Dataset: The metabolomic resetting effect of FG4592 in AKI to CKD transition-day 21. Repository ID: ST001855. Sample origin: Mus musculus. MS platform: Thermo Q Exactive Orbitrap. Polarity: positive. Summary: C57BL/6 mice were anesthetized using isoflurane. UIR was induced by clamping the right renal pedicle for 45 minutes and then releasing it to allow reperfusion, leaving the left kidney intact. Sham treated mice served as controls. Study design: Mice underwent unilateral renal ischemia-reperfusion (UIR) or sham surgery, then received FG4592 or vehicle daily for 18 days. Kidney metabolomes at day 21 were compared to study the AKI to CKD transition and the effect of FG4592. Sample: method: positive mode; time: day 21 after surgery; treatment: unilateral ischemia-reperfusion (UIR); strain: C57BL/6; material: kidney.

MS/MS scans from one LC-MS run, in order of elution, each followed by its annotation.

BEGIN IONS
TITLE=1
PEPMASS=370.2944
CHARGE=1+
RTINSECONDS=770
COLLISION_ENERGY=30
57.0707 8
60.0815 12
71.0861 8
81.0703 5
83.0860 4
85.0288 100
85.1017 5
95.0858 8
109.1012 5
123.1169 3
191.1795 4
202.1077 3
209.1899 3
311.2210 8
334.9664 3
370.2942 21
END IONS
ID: [M+H]+ of CAR 14:1, C21H39NO4 (rule-based lipid annotation).
Peak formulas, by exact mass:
57.0707: C4H9+
60.0815: C3H10N+
71.0861: C5H11+
81.0703: C6H9+
85.0288: C4H5O2+
85.1017: C6H13+
95.0858: C7H11+
109.1012: C8H13+
370.2942: C21H40NO4+ (precursor)

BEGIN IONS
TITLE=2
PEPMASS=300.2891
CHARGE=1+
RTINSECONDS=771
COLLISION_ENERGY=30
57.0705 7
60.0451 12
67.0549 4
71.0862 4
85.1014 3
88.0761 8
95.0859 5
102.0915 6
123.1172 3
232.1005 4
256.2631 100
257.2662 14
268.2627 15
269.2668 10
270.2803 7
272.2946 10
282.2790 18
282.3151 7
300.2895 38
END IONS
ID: The ion is C18H38NO2+. (p = 0.98).
Peak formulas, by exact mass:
57.0705: C4H9+
60.0451: C2H6NO+
88.0761: C4H10NO+
95.0859: C7H11+
102.0915: C5H12NO+
256.2631: C16H34NO+ (loss of C2H4O)
270.2803: C17H36NO+ (loss of CH2O)
272.2946: C17H38NO+ (loss of CO)
282.2790: C18H36NO+ (loss of H2O)
300.2895: C18H38NO2+ (precursor)

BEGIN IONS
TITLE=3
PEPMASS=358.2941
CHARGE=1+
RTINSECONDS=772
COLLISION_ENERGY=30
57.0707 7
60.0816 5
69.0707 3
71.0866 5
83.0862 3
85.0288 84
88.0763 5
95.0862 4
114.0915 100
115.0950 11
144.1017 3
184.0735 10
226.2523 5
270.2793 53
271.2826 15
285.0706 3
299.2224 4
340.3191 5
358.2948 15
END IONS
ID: Fragments are those of a acylcarnitine. Mass fits CAR 13:0, C20H39NO4, as [M+H]+. Branching and the place of the chain on the backbone are not determined.
Peak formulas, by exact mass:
57.0707: C4H9+
60.0816: C3H10N+
71.0866: C5H11+
85.0288: C4H5O2+
88.0763: C4H10NO+
114.0915: C6H12NO+
270.2793: C17H36NO+ (loss of C3H4O3)
358.2948: C20H40NO4+ (precursor)

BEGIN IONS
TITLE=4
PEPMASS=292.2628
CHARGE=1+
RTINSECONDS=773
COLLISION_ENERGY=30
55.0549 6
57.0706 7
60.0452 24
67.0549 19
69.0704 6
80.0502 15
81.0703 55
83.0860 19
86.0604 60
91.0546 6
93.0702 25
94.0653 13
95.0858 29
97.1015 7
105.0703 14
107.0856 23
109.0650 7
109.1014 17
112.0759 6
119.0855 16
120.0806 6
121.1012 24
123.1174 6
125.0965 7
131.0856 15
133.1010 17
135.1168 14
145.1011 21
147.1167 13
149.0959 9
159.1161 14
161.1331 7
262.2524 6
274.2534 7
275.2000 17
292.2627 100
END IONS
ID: The ion is C19H34NO+. (p = 0.92).
Peak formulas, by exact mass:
55.0549: C4H7+
57.0706: C4H9+
60.0452: C2H6NO+
67.0549: C5H7+
69.0704: C5H9+
80.0502: C5H6N+
81.0703: C6H9+
83.0860: C6H11+
86.0604: C4H8NO+
91.0546: C7H7+
93.0702: C7H9+
94.0653: C6H8N+
95.0858: C7H11+
97.1015: C7H13+
105.0703: C8H9+
107.0856: C8H11+
109.0650: C7H9O+
109.1014: C8H13+
112.0759: C6H10NO+
119.0855: C9H11+
120.0806: C8H10N+
121.1012: C9H13+
123.1174: C9H15+
125.0965: C8H13O+
131.0856: C10H11+
133.1010: C10H13+
135.1168: C10H15+
145.1011: C11H13+
147.1167: C11H15+
149.0959: C10H13O+
161.1331: C12H17+
274.2534: C19H32N+ (loss of H2O)
292.2627: C19H34NO+ (precursor)

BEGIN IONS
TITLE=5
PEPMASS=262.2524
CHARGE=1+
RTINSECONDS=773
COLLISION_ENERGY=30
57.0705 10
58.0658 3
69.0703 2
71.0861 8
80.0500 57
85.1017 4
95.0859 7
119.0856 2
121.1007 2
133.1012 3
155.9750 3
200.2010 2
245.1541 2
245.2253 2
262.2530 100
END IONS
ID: The ion is C18H32N+. (p = 1.00).
Peak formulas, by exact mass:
57.0705: C4H9+
58.0658: C3H8N+
71.0861: C5H11+
80.0500: C5H6N+
85.1017: C6H13+
95.0859: C7H11+
119.0856: C9H11+
133.1012: C10H13+
262.2530: C18H32N+ (precursor)

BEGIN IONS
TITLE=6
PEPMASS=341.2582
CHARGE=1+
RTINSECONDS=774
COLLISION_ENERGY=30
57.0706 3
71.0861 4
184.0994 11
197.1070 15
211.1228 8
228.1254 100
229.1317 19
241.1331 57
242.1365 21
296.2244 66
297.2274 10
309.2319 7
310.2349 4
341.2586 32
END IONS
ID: Likely formula C22H32N2O ([M+H]+, ion C22H33N2O+). (p = 0.88).
Peak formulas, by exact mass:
184.0994: C12H12N2+•
197.1070: C13H13N2+
211.1228: C14H15N2+
228.1254: C14H16N2O+•
241.1331: C15H17N2O+
296.2244: C20H28N2+•
341.2586: C22H33N2O+ (precursor)

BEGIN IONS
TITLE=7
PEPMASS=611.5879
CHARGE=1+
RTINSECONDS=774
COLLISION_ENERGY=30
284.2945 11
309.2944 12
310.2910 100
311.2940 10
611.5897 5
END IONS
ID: No annotation.

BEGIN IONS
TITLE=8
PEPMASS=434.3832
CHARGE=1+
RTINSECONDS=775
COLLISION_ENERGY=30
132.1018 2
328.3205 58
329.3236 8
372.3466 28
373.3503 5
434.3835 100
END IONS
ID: The ion is C24H52NO5+. (p = 0.96).
Peak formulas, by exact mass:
328.3205: C20H42NO2+
372.3466: C22H46NO3+ (loss of C2H6O2)
434.3835: C24H52NO5+ (precursor)
